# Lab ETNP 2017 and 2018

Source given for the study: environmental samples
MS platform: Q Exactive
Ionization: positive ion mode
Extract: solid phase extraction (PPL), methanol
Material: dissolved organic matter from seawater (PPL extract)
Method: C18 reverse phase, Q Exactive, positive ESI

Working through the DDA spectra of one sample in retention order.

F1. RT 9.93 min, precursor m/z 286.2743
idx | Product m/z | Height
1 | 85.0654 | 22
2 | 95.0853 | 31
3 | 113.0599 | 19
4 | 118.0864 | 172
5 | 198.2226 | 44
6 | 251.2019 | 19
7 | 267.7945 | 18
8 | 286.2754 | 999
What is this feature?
The ion is C17H36NO2+.
Annotated peaks: m/z 286.2754 C17H36NO2+ (precursor); m/z 198.2226 C13H28N+ loss of C4H8O2; m/z 118.0864 C5H12NO2+ loss of C12H24; m/z 113.0599 C6H9O2+ loss of C11H27N; m/z 95.0853 C7H11+ loss of C10H25NO2; m/z 85.0654 C5H9O+

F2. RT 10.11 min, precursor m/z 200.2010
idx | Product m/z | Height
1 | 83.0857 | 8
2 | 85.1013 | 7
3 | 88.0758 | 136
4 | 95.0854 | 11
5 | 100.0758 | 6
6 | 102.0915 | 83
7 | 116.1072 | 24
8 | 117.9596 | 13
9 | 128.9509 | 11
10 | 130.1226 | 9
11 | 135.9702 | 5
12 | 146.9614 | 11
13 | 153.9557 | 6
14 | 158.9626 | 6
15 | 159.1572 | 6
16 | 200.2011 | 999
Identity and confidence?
C12H26NO+; most likely C12H25NO as [M+H]+. No structure assigned.
Annotated peaks: m/z 200.2011 C12H26NO+ (precursor); m/z 130.1226 C7H16NO+ loss of C5H10; m/z 116.1072 C6H14NO+ loss of C6H12; m/z 102.0915 C5H12NO+ loss of C7H14; m/z 100.0758 C5H10NO+ loss of C7H16; m/z 95.0854 C7H11+ loss of C5H15NO; m/z 88.0758 C4H10NO+ loss of C8H16; m/z 85.1013 C6H13+ loss of C6H13NO; m/z 83.0857 C6H11+ loss of C6H15NO
Structure candidates for C12H25NO [M+H]+, most likely first: Dodecanamide, CCCCCCCCCCCC(N)=O 0.44; N,N-Dimethyldecanamide, CCCCCCCCCC(=O)N(C)C 0.05; not listed 0.51

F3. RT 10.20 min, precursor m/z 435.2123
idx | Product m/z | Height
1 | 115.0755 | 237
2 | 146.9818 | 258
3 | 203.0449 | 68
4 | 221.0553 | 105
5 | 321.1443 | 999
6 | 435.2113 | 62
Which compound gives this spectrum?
C18H37NaO8P+; most likely C18H37O8P as [M+Na]+. No structure assigned. Class: Organic phosphoric acids and derivatives.
Annotated peaks: m/z 435.2113 C18H37NaO8P+ (precursor); m/z 321.1443 C12H27NaO6P+ loss of C6H10O2; m/z 221.0553 C6H15NaO5P+; m/z 203.0449 C6H13NaO4P+; m/z 146.9818 C2H5NaO4P+; m/z 115.0755 C6H11O2+
Structure candidates for C18H37O8P [M+Na]+, most likely first: bis(2-butoxyethyl) 2-(4-oxobutoxy)ethyl phosphate, CCCCOCCOP(=O)(OCCOCCCC)OCCOCCCC=O 0.11; CCCCOCCOP(=O)(OCCOCCCC)OCCOC(=O)CCC (in silico) 0.08; CCCCOCCOP(=O)(OCCOCCCC)OCCOC(=O)C(C)C (in silico) 0.03; not listed 0.78

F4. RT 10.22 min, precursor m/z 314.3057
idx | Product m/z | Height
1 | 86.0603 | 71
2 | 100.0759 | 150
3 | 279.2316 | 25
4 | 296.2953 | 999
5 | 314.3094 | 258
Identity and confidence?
C19H40NO2+; most likely C19H39NO2 as [M+H]+. No structure assigned.
Annotated peaks: m/z 314.3094 C19H40NO2+ (precursor); m/z 296.2953 C19H38NO+ loss of H2O; m/z 100.0759 C5H10NO+; m/z 86.0603 C4H8NO+

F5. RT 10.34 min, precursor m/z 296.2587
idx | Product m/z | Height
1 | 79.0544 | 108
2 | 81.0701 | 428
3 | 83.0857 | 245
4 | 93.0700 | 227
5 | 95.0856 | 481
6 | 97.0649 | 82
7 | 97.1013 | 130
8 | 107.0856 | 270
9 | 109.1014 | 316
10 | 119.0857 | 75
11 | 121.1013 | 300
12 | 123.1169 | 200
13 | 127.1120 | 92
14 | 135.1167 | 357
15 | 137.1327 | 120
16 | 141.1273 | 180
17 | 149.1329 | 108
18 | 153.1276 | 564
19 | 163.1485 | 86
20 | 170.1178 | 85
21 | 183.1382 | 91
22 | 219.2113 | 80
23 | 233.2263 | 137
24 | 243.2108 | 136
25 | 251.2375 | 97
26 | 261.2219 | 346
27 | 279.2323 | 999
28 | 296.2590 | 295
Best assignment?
The ion is C18H34NO2+.
Annotated peaks: m/z 296.2590 C18H34NO2+ (precursor); m/z 279.2323 C18H31O2+ loss of NH3; m/z 261.2219 C18H29O+ loss of H2O + NH3; m/z 251.2375 C17H31O+ loss of CH3NO; m/z 243.2108 C18H27+ loss of 2 H2O + NH3; m/z 233.2263 C17H29+ loss of CH5NO2; m/z 219.2113 C16H27+ loss of C2H7NO2; m/z 183.1382 C11H19O2+ loss of C7H15N; m/z 170.1178 C9H16NO2+ loss of C9H18; m/z 163.1485 C12H19+ loss of C6H15NO2; m/z 153.1276 C10H17O+ loss of C8H17NO; m/z 149.1329 C11H17+ loss of C7H17NO2; m/z 141.1273 C9H17O+ loss of C9H17NO; m/z 137.1327 C10H17+ loss of C8H17NO2; m/z 135.1167 C10H15+ loss of C8H19NO2; m/z 127.1120 C8H15O+ loss of C10H19NO; m/z 123.1169 C9H15+ loss of C9H19NO2; m/z 121.1013 C9H13+ loss of C9H21NO2; m/z 119.0857 C9H11+ loss of C9H23NO2; m/z 109.1014 C8H13+ loss of C10H21NO2; m/z 107.0856 C8H11+ loss of C10H23NO2; m/z 97.1013 C7H13+ loss of C11H21NO2; m/z 97.0649 C6H9O+ loss of C12H25NO; m/z 95.0856 C7H11+; m/z 93.0700 C7H9+; m/z 83.0857 C6H11+; m/z 81.0701 C6H9+; m/z 79.0544 C6H7+

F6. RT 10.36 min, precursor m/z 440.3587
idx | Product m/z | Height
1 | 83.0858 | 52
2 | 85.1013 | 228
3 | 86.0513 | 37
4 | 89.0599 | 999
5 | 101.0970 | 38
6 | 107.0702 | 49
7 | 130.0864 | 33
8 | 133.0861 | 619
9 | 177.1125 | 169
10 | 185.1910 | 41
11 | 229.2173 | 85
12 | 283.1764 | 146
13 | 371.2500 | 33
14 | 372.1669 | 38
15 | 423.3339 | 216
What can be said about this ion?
C22H50NO7+; most likely C22H46O7 as [M+NH4]+. No structure assigned. Class: Organooxygen compounds.
Annotated peaks: m/z 283.1764 C12H27O7+ loss of C10H23N; m/z 229.2173 C14H29O2+; m/z 185.1910 C12H25O+; m/z 177.1125 C8H17O4+; m/z 133.0861 C6H13O3+; m/z 107.0702 C4H11O3+; m/z 89.0599 C4H9O2+; m/z 85.1013 C6H13+; m/z 83.0858 C6H11+
Structure candidates for C22H46O7 [M+NH4]+, most likely first: CCCCCCCCCCOCCOCCOCCOCCOCCOCCO 0.45; CC(C)CCCCCCCOCCOCCOCCOCCOCCOCCO 0.06; not listed 0.49

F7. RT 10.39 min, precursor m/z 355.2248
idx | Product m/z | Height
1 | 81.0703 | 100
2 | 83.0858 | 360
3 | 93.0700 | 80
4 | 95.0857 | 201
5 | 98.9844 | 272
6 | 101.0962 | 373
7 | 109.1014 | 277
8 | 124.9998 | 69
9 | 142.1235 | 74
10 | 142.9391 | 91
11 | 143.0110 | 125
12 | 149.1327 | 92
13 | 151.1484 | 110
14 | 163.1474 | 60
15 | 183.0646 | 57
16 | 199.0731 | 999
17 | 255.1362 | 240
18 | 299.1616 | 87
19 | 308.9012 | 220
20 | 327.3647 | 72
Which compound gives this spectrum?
C16H36O6P+; most likely C16H35O6P as [M+H]+. No structure assigned. Class: Organic phosphoric acids and derivatives.
Annotated peaks: m/z 299.1616 C12H28O6P+ loss of C4H8; m/z 255.1362 C10H24O5P+ loss of C6H12O; m/z 199.0731 C6H16O5P+ loss of C10H20O; m/z 163.1474 C12H19+ loss of C4H17O6P; m/z 151.1484 C11H19+; m/z 149.1327 C11H17+; m/z 143.0110 C2H8O5P+; m/z 124.9998 C2H6O4P+; m/z 109.1014 C8H13+; m/z 101.0962 C6H13O+; m/z 98.9844 H4O4P+; m/z 95.0857 C7H11+; m/z 93.0700 C7H9+; m/z 83.0858 C6H11+; m/z 81.0703 C6H9+
Structure candidates for C16H35O6P [M+H]+, most likely first: CCCCOCCOP(=O)(OCCCC)OCCOCCCC (in silico) 0.22; not listed 0.78

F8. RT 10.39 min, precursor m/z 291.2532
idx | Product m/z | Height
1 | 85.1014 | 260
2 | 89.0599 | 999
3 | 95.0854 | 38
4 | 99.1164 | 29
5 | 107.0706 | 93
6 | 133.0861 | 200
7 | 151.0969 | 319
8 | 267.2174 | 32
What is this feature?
C16H35O4+; most likely C16H34O4 as [M+H]+. No structure assigned. Class: Organooxygen compounds.
Annotated peaks: m/z 151.0969 C6H15O4+ loss of C10H20; m/z 107.0706 C4H11O3+ loss of C12H24O; m/z 85.1014 C6H13+
Structure candidates for C16H34O4 [M+H]+, most likely first: 2-[2-(2-decoxyethoxy)ethoxy]ethanol, CCCCCCCCCCOCCOCCOCCO 0.30; 2-[2-[2-(8-methylnonoxy)ethoxy]ethoxy]ethanol, CC(C)CCCCCCCOCCOCCOCCO 0.16; 2-[2-[2-(7-methylnonoxy)ethoxy]ethoxy]ethanol, CCC(C)CCCCCCOCCOCCOCCO 0.06; 2-[2-[2-(3-methylnonoxy)ethoxy]ethoxy]ethanol, CCCCCCC(C)CCOCCOCCOCCO 0.06; not listed 0.42

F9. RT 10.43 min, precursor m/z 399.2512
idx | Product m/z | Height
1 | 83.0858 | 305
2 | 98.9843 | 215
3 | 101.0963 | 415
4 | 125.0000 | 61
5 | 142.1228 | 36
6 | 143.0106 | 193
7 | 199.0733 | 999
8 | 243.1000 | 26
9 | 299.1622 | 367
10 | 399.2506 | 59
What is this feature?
Neutral formula C18H39O7P ([M+H]+); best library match Tri(butoxyethyl)phosphate, SMILES CCCCOCCOP(=O)(OCCOCCCC)OCCOCCCC.
Annotated peaks: m/z 399.2506 C18H40O7P+ (precursor); m/z 299.1622 C12H28O6P+ loss of C6H12O; m/z 243.1000 C8H20O6P+ loss of C10H20O; m/z 199.0733 C6H16O5P+; m/z 143.0106 C2H8O5P+; m/z 125.0000 C2H6O4P+; m/z 101.0963 C6H13O+; m/z 98.9843 H4O4P+; m/z 83.0858 C6H11+

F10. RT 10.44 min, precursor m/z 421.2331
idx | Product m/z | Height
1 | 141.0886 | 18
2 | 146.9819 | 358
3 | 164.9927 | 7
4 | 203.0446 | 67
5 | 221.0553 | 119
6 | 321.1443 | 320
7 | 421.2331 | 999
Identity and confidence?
C18H39NaO7P+; most likely C18H39O7P as [M+Na]+. No structure assigned.
Annotated peaks: m/z 421.2331 C18H39NaO7P+ (precursor); m/z 321.1443 C12H27NaO6P+ loss of C6H12O; m/z 221.0553 C6H15NaO5P+; m/z 203.0446 C6H13NaO4P+; m/z 146.9819 C2H5NaO4P+; m/z 141.0886 C6H14NaO2+
Structure candidates for C18H39O7P [M+Na]+, most likely first: Tri(butoxyethyl)phosphate, CCCCOCCOP(=O)(OCCOCCCC)OCCOCCCC 0.17; not listed 0.83

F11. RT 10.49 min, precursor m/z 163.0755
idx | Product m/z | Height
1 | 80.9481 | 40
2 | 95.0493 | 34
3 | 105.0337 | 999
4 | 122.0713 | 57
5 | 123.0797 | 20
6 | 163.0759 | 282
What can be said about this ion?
The ion is C10H11O2+. Possibly formed in the source.
Annotated peaks: m/z 163.0759 C10H11O2+ (precursor); m/z 105.0337 C7H5O+ loss of C3H6O

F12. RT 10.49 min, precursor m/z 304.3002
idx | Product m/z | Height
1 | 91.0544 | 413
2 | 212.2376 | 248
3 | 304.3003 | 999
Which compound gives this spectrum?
The ion is C21H38N+.
Annotated peaks: m/z 304.3003 C21H38N+ (precursor); m/z 212.2376 C14H30N+ loss of C7H8; m/z 91.0544 C7H7+

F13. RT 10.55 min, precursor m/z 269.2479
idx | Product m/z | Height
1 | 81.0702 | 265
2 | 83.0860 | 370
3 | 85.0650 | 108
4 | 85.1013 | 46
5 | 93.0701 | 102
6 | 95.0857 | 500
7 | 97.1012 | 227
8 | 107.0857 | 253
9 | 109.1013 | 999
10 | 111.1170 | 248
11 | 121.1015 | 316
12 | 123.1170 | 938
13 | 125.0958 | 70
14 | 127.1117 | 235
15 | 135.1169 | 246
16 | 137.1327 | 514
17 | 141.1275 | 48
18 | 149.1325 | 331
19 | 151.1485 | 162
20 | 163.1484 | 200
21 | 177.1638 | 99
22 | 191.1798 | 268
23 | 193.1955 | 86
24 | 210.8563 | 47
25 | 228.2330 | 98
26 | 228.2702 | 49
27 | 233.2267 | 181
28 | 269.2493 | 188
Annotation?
C17H33O2+; most likely C17H32O2 as [M+H]+. No structure assigned.
Annotated peaks: m/z 269.2493 C17H33O2+ (precursor); m/z 233.2267 C17H29+ loss of 2 H2O; m/z 193.1955 C14H25+ loss of C3H8O2; m/z 191.1798 C14H23+ loss of C3H10O2; m/z 151.1485 C11H19+ loss of C6H14O2; m/z 141.1275 C9H17O+ loss of C8H16O; m/z 137.1327 C10H17+ loss of C7H16O2; m/z 135.1169 C10H15+ loss of C7H18O2; m/z 127.1117 C8H15O+ loss of C9H18O; m/z 125.0958 C8H13O+ loss of C9H20O; m/z 123.1170 C9H15+ loss of C8H18O2; m/z 121.1015 C9H13+ loss of C8H20O2; m/z 111.1170 C8H15+ loss of C9H18O2; m/z 109.1013 C8H13+ loss of C9H20O2; m/z 107.0857 C8H11+ loss of C9H22O2; m/z 97.1012 C7H13+ loss of C10H20O2; m/z 95.0857 C7H11+ loss of C10H22O2; m/z 93.0701 C7H9+ loss of C10H24O2; m/z 85.1013 C6H13+ loss of C11H20O2; m/z 85.0650 C5H9O+ loss of C12H24O; m/z 83.0860 C6H11+ loss of C11H22O2; m/z 81.0702 C6H9+ loss of C11H24O2

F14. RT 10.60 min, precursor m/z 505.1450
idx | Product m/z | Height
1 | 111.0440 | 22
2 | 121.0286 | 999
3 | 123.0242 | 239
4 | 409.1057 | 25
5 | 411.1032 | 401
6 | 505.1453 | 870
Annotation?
Unknown.

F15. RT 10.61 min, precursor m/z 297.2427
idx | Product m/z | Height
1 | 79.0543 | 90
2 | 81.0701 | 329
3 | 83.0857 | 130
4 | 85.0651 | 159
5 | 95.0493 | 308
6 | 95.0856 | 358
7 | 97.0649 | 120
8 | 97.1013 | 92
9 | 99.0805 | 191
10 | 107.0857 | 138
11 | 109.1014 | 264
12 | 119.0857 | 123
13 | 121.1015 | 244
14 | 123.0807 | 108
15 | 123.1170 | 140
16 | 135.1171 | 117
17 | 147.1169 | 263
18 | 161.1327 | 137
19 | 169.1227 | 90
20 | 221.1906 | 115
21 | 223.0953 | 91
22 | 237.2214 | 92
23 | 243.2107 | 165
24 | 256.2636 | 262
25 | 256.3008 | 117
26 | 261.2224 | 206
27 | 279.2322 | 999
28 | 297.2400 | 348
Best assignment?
The ion is C18H33O3+.
Annotated peaks: m/z 297.2400 C18H33O3+ (precursor); m/z 279.2322 C18H31O2+ loss of H2O; m/z 261.2224 C18H29O+ loss of 2 H2O; m/z 243.2107 C18H27+ loss of 3 H2O; m/z 237.2214 C16H29O+ loss of C2H4O2; m/z 221.1906 C15H25O+ loss of C3H8O2; m/z 169.1227 C10H17O2+ loss of C8H16O; m/z 161.1327 C12H17+ loss of C6H16O3; m/z 147.1169 C11H15+ loss of C7H18O3; m/z 135.1171 C10H15+ loss of C8H18O3; m/z 123.1170 C9H15+ loss of C9H18O3; m/z 123.0807 C8H11O+ loss of C10H22O2; m/z 121.1015 C9H13+ loss of C9H20O3; m/z 119.0857 C9H11+ loss of C9H22O3; m/z 109.1014 C8H13+ loss of C10H20O3; m/z 107.0857 C8H11+ loss of C10H22O3; m/z 99.0805 C6H11O+ loss of C12H22O2; m/z 97.1013 C7H13+; m/z 97.0649 C6H9O+; m/z 95.0856 C7H11+; m/z 95.0493 C6H7O+; m/z 85.0651 C5H9O+; m/z 83.0857 C6H11+; m/z 81.0701 C6H9+; m/z 79.0543 C6H7+

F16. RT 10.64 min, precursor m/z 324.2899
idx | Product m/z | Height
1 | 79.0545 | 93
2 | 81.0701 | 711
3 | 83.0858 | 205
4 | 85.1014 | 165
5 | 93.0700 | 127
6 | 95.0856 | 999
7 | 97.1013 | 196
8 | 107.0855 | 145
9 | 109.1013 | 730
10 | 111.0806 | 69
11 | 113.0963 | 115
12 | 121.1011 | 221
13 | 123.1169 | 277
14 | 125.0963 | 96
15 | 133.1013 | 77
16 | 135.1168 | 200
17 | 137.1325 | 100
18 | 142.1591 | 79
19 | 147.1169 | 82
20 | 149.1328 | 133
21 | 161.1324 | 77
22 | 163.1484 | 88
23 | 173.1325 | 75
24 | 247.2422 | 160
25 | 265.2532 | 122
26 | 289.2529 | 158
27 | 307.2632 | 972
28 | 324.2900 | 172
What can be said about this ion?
The ion is C20H38NO2+.
Annotated peaks: m/z 324.2900 C20H38NO2+ (precursor); m/z 307.2632 C20H35O2+ loss of NH3; m/z 289.2529 C20H33O+ loss of H2O + NH3; m/z 265.2532 C18H33O+ loss of C2H5NO; m/z 247.2422 C18H31+ loss of C2H7NO2; m/z 173.1325 C13H17+ loss of C7H21NO2; m/z 163.1484 C12H19+ loss of C8H19NO2; m/z 161.1324 C12H17+ loss of C8H21NO2; m/z 149.1328 C11H17+ loss of C9H21NO2; m/z 147.1169 C11H15+ loss of C9H23NO2; m/z 137.1325 C10H17+ loss of C10H21NO2; m/z 135.1168 C10H15+ loss of C10H23NO2; m/z 133.1013 C10H13+ loss of C10H25NO2; m/z 125.0963 C8H13O+ loss of C12H25NO; m/z 123.1169 C9H15+; m/z 121.1011 C9H13+; m/z 113.0963 C7H13O+; m/z 111.0806 C7H11O+; m/z 109.1013 C8H13+; m/z 107.0855 C8H11+; m/z 97.1013 C7H13+; m/z 95.0856 C7H11+; m/z 93.0700 C7H9+; m/z 85.1014 C6H13+; m/z 83.0858 C6H11+; m/z 81.0701 C6H9+; m/z 79.0545 C6H7+

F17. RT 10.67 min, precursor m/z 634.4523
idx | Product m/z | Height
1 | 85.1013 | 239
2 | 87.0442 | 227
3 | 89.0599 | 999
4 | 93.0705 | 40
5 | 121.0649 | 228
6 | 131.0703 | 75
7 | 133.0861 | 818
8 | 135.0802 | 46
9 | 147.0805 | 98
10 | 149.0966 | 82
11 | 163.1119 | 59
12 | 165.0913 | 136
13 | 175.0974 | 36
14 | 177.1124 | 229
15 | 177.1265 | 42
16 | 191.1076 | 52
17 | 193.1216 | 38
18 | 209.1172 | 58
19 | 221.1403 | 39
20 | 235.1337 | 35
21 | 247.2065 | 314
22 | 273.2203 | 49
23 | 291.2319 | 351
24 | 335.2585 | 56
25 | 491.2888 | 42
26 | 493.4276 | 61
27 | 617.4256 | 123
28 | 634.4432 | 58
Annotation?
Neutral formula C33H60O10 ([M+NH4]+); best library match Nonoxynol-9, SMILES CCCCCCCCCc1ccc(OCCOCCOCCOCCOCCOCCOCCOCCOCCO)cc1.
Annotated peaks: m/z 617.4256 C33H61O10+ loss of NH3; m/z 335.2585 C21H35O3+; m/z 291.2319 C19H31O2+; m/z 247.2065 C17H27O+; m/z 209.1172 C12H17O3+; m/z 193.1216 C12H17O2+; m/z 191.1076 C12H15O2+; m/z 177.1124 C8H17O4+; m/z 175.0974 C8H15O4+; m/z 165.0913 C10H13O2+; m/z 163.1119 C11H15O+; m/z 149.0966 C10H13O+; m/z 147.0805 C10H11O+; m/z 135.0802 C9H11O+; m/z 133.0861 C6H13O3+; m/z 131.0703 C6H11O3+; m/z 121.0649 C8H9O+; m/z 93.0705 C7H9+; m/z 89.0599 C4H9O2+; m/z 87.0442 C4H7O2+; m/z 85.1013 C6H13+

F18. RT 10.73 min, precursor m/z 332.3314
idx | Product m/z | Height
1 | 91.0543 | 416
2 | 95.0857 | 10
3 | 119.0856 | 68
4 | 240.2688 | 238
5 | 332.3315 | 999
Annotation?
The ion is C23H42N+. Class: Benzene and substituted derivatives.
Annotated peaks: m/z 332.3315 C23H42N+ (precursor); m/z 240.2688 C16H34N+ loss of C7H8; m/z 119.0856 C9H11+; m/z 91.0543 C7H7+

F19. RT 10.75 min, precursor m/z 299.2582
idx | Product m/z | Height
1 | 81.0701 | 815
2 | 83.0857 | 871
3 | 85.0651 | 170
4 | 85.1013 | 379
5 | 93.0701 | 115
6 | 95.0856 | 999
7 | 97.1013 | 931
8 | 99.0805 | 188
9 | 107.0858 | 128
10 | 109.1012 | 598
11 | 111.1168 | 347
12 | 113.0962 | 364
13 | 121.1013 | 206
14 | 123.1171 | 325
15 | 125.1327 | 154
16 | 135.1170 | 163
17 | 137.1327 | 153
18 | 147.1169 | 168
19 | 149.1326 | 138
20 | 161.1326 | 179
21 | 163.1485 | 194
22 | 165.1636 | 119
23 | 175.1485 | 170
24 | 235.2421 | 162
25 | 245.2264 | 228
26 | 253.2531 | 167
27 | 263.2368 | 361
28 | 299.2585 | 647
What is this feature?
The ion is C18H35O3+.
Annotated peaks: m/z 299.2585 C18H35O3+ (precursor); m/z 263.2368 C18H31O+ loss of 2 H2O; m/z 253.2531 C17H33O+ loss of CH2O2; m/z 245.2264 C18H29+ loss of 3 H2O; m/z 235.2421 C17H31+ loss of CH2O2 + H2O; m/z 165.1636 C12H21+ loss of C6H14O3; m/z 163.1485 C12H19+ loss of C6H16O3; m/z 161.1326 C12H17+ loss of C6H18O3; m/z 149.1326 C11H17+ loss of C7H18O3; m/z 147.1169 C11H15+ loss of C7H20O3; m/z 137.1327 C10H17+ loss of C8H18O3; m/z 135.1170 C10H15+ loss of C8H20O3; m/z 125.1327 C9H17+ loss of C9H18O3; m/z 123.1171 C9H15+ loss of C9H20O3; m/z 121.1013 C9H13+ loss of C9H22O3; m/z 113.0962 C7H13O+ loss of C11H22O2; m/z 111.1168 C8H15+ loss of C10H20O3; m/z 109.1012 C8H13+ loss of C10H22O3; m/z 107.0858 C8H11+ loss of C10H24O3; m/z 99.0805 C6H11O+; m/z 97.1013 C7H13+; m/z 95.0856 C7H11+; m/z 93.0701 C7H9+; m/z 85.1013 C6H13+; m/z 85.0651 C5H9O+; m/z 83.0857 C6H11+; m/z 81.0701 C6H9+

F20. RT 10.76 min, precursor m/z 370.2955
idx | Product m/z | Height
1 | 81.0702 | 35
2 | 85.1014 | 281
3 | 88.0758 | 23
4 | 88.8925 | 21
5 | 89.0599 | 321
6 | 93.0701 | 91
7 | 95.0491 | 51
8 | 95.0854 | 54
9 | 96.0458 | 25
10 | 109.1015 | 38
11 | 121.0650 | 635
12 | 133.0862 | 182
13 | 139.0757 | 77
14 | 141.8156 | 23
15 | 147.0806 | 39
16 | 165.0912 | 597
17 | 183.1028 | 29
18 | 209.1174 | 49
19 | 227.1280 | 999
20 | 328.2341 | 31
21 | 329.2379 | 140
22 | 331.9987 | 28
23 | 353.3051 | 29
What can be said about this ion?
C21H40NO4+; most likely C21H36O4 as [M+NH4]+. No structure assigned. Class: Phenol ethers.
Annotated peaks: m/z 227.1280 C12H19O4+ loss of C9H21N; m/z 165.0912 C10H13O2+; m/z 139.0757 C8H11O2+; m/z 121.0650 C8H9O+; m/z 95.0854 C7H11+; m/z 95.0491 C6H7O+; m/z 93.0701 C7H9+; m/z 85.1014 C6H13+
Structure candidates for C21H36O4 [M+NH4]+, most likely first: CCCCCCC(C)(C)c1ccc(OCCOCCOCCO)cc1 0.29; not listed 0.71
